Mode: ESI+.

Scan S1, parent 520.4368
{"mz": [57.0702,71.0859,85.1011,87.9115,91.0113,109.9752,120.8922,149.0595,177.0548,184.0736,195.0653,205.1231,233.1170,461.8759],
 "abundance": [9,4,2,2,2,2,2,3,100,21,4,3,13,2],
 "annotation": ["C4H9+","C5H11+","","","","","","","C10H9O3+","C9H12O4+•","","","C14H17O3+",""]}
Interpretation: Ion C32H58NO4+, likely [M+NH4]+ of C32H54O4; structure open. Likely class: Cinnamic acids and derivatives. (p = 0.97).

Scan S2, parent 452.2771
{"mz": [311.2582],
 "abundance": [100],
 "annotation": ["C19H35O3+"]}
Interpretation: Fragments are those of a lysophosphatidylethanolamine. Mass fits LPE 16:1, C21H42NO7P, as [M+H]+. The chain is known only by its carbons and double bonds.

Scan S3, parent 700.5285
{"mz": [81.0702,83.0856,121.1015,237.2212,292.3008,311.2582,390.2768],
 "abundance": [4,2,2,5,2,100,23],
 "annotation": ["","","","C16H29O+","","C19H35O3+","C20H41NO4P+"]}
Interpretation: The ion is C39H75NO7P+. Likely class: Glycerophospholipids. (p = 1.00).

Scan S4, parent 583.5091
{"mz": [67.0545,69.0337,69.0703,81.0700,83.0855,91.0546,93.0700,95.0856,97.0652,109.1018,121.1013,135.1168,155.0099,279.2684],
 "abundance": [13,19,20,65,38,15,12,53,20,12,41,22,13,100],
 "annotation": ["C5H7+","C4H5O+","C5H9+","C6H9+","C6H11+","C7H7+","C7H9+","C7H11+","C6H9O+","C8H13+","C9H13+","C10H15+","","C19H35O+"]}
Interpretation: Ion formula probably C39H67O3+. Another ion of the same compound would help confirm this. (p = 0.69).

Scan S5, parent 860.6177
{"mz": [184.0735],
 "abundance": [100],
 "annotation": ["C5H15NO4P+"]}
Interpretation: Level 3: PC 42:7 | C50H86NO8P | [M+H]+. Sum composition; the individual chains are not resolved.

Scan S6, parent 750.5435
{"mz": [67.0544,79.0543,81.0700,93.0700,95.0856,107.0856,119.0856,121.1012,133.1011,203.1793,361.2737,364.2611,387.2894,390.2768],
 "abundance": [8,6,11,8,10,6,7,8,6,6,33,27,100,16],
 "annotation": ["C5H7+","C6H7+","C6H9+","C7H9+","C7H11+","C8H11+","C9H11+","C9H13+","C10H13+","C15H23+","C23H37O3+","C18H39NO4P+","C25H39O3+","C20H41NO4P+"]}
Interpretation: The ion is C43H77NO7P+. Likely class: Glycerophospholipids. (p = 1.00).

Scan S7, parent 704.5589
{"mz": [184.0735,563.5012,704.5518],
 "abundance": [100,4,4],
 "annotation": ["C5H15NO4P+","","C39H79NO7P+ precursor"]}
Interpretation: [M+H]+ of PC O-31:1, C39H78NO7P. (p = 0.99).

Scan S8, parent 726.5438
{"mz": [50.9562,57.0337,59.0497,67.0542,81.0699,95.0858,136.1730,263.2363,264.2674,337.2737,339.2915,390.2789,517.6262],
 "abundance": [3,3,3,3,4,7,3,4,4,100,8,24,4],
 "annotation": ["","","","","C6H9+","C7H11+","","C18H31O+","","C21H37O3+","","C27H36NO+",""]}
Interpretation: Ion C41H77NO7P+, likely [M+H]+ of C41H76NO7P; structure open. Likely class: Glycerophospholipids. (p = 0.95).

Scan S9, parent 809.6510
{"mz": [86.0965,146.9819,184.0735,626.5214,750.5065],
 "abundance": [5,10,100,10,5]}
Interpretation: No confident match or formula.

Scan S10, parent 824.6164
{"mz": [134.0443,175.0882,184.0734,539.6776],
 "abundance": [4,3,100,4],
 "annotation": ["","","C5H15NO4P+",""]}
Interpretation: Ion C47H87NO8P+, likely [M+H]+ of C47H86NO8P; structure open. Likely class: Glycerophospholipids. (p = 0.93).

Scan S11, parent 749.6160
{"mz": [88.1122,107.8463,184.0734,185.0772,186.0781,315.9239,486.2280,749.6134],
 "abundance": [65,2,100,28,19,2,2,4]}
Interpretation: No annotation.

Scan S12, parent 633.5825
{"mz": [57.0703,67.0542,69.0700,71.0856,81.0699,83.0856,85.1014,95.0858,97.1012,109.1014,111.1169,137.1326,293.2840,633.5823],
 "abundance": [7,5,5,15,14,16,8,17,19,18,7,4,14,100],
 "annotation": ["C4H9+","C5H7+","C5H9+","C5H11+","C6H9+","C6H11+","C6H13+","C7H11+","C7H13+","C8H13+","C8H15+","C10H17+","C20H37O+","C41H77O4+ precursor"]}
Interpretation: Ion formula probably C41H77O4+. Likely class: Glycerolipids. (p = 0.81).

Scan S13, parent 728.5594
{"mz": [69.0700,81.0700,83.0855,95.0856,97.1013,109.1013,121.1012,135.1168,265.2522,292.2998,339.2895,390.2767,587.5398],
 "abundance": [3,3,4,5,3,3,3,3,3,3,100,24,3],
 "annotation": ["","","","C7H11+","","","","","","","C21H39O3+","C20H41NO4P+",""]}
Interpretation: The ion is C41H79NO7P+. Likely class: Glycerophospholipids. (p = 1.00).

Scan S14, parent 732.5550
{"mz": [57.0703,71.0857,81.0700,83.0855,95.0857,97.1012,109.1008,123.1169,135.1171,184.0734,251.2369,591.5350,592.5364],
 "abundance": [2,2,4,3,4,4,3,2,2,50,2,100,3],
 "annotation": ["","","","","C7H11+","C7H13+","","","","C5H15NO4P+","","C38H71O4+",""]}
Interpretation: The ion is C40H79NO8P+. Likely class: Glycerophospholipids. (p = 1.00).

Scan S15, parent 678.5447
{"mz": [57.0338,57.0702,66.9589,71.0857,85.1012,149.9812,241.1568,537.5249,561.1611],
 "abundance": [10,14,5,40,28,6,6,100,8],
 "annotation": ["C3H5O+","C4H9+","","C5H11+","C6H13+","","C10H26O4P+","C35H69O3+",""]}
Interpretation: The ion is C37H77NO7P+. Likely class: Glycerophospholipids. (p = 0.97).

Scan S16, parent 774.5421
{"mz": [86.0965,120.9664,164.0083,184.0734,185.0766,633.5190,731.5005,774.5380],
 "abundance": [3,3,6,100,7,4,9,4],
 "annotation": ["","","C2H8NNaO4P+","","","","C41H73NaO7P+ (loss of C2H5N)","C43H78NNaO7P+ precursor"]}
Interpretation: The ion is C43H78NNaO7P+. Likely class: Glycerophospholipids. Another ion of the same compound would help confirm this. (p = 0.95).

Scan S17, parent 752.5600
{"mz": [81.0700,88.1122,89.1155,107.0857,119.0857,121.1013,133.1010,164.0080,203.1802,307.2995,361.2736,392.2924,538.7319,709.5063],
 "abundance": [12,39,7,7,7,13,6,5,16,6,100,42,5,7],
 "annotation": ["","","","C8H11+","C9H11+","C9H13+","C10H13+","","C15H23+","","C23H37O3+","C20H43NO4P+","",""]}
Interpretation: Level 3: C43H78NO7P | [M+H]+ | PE O-38:5 or isomer. Only the total of carbons and double bonds is known. (ether phosphatidylethanolamine).

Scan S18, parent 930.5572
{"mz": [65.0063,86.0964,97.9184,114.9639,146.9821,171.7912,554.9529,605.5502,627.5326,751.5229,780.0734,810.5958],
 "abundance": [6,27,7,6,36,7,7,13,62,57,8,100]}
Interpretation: Unknown.

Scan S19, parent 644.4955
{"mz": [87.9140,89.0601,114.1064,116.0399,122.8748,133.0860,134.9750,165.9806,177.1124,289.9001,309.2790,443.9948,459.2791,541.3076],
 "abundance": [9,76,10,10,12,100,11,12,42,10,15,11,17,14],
 "annotation": ["","C4H9O2+","","","","C6H13O3+","","","C8H17O4+","","C20H37O2+","","C20H43O11+",""]}
Interpretation: Ion C32H70NO11+, likely [M+NH4]+ of C32H66O11; structure open. Likely class: Organooxygen compounds. (p = 0.92).
Structure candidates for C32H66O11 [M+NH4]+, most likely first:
- CCCCCCCCCCCCOCCOCCOCCOCCOCCOCCOCCOCCOCCOCCO 45%
- CCCCCCCCCCCCC(O)COCCOCCOCCOCCOCCOCCOCCOCCOCCO 3%
- not listed 52%

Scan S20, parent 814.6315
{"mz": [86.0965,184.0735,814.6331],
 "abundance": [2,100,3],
 "annotation": ["","C5H15NO4P+","C46H89NO8P+ precursor"]}
Interpretation: Ion C46H89NO8P+, likely [M+H]+ of C46H88NO8P; structure open. Likely class: Glycerophospholipids. (p = 0.96).

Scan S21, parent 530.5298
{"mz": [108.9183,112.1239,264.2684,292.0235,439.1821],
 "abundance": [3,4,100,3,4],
 "annotation": ["","","C18H34N+","",""]}
Interpretation: The ion is C36H68NO+. (p = 0.99).

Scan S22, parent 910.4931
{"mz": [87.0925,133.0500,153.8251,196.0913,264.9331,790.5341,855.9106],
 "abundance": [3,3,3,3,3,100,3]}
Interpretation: No confident match or formula.

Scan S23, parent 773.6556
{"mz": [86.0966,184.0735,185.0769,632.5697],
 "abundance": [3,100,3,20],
 "annotation": ["","C5H15NO4P+","",""]}
Interpretation: [M+H]+ of SM 39:1;O2, C44H89N2O6P. (p = 0.96).

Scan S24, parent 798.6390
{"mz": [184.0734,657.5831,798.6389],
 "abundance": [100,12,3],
 "annotation": ["C5H15NO4P+","C43H77O4+","C46H89NO7P+ precursor"]}
Interpretation: Ion C46H89NO7P+, likely [M+H]+ of C46H88NO7P; structure open. Likely class: Glycerophospholipids. (p = 1.00).

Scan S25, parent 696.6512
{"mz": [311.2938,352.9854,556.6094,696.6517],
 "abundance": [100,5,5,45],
 "annotation": ["C20H39O2+","","","C43H86NO5+ precursor"]}
Interpretation: The ion is C43H86NO5+. (p = 0.92).

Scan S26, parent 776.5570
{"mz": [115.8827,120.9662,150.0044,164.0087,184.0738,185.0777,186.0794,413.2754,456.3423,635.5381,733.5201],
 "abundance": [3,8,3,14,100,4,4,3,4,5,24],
 "annotation": ["","","","C2H8NNaO4P+","","","","","","",""]}
Interpretation: The ion is C43H80NNaO7P+. Likely class: Glycerophospholipids. Another ion of the same compound would help confirm this. (p = 0.98).

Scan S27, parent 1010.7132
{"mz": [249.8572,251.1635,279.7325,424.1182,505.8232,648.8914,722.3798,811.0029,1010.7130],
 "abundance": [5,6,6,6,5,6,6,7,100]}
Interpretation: No confident match or formula.

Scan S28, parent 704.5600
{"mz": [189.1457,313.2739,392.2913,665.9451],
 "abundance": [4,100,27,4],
 "annotation": ["","C19H37O3+","C20H43NO4P+",""]}
Interpretation: Ion C39H79NO7P+, likely [M+H]+ of C39H78NO7P; structure open. Likely class: Glycerophospholipids. (p = 0.95).

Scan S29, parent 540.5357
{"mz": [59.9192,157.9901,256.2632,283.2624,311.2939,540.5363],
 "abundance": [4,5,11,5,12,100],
 "annotation": ["","","C16H34NO+","C18H35O2+","C20H39O2+","C34H70NO3+ precursor"]}
Interpretation: The ion is C34H70NO3+. (p = 0.99).

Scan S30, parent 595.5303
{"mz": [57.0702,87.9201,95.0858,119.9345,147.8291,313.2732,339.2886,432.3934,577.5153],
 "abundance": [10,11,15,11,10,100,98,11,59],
 "annotation": ["C4H9+","","C7H11+","","","C19H37O3+","C21H39O3+","",""]}
Interpretation: Ion formula probably C37H71O5+.

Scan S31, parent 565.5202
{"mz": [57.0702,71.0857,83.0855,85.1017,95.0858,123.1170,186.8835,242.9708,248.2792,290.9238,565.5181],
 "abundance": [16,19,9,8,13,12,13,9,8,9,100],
 "annotation": ["C4H9+","C5H11+","C6H11+","C6H13+","C7H11+","C9H15+","","","","","C36H69O4+ precursor"]}
Interpretation: The ion is C36H69O4+. (p = 0.94).

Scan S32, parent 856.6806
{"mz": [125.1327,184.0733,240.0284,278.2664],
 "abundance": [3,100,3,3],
 "annotation": ["","C5H15NO4P+","",""]}
Interpretation: Ion C49H95NO8P+, likely [M+H]+ of C49H94NO8P; structure open. Likely class: Glycerophospholipids. (p = 0.95).

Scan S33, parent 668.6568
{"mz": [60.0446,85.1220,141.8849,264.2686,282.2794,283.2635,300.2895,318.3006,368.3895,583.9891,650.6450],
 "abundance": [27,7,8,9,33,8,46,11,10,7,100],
 "annotation": ["C2H6NO+","","","C18H34N+","C18H36NO+","C18H35O2+","C18H38NO2+","C18H40NO3+","C24H50NO+","","C42H84NO3+ (loss of H2O)"]}
Interpretation: The ion is C42H86NO4+. Likely class: Sphingolipids. (p = 1.00).

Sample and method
Organism or sample type: Homo sapiens
Mass spectrometer: Thermo Q Exactive Orbitrap
Study design: Lipidomics of prostate cancer 22Rv1 cells comparing control with two CRISPR knockouts of THEM6, a gene linked to treatment resistance and lipid homeostasis. Each cell line was extracted in three biological replicates with three technical injections each.
Genotype: THEM6 knockout 1 (CRISPR)
Material: prostate cancer cells
Strain: 22Rv1
Extract: butanol-methanol 1:1
Sample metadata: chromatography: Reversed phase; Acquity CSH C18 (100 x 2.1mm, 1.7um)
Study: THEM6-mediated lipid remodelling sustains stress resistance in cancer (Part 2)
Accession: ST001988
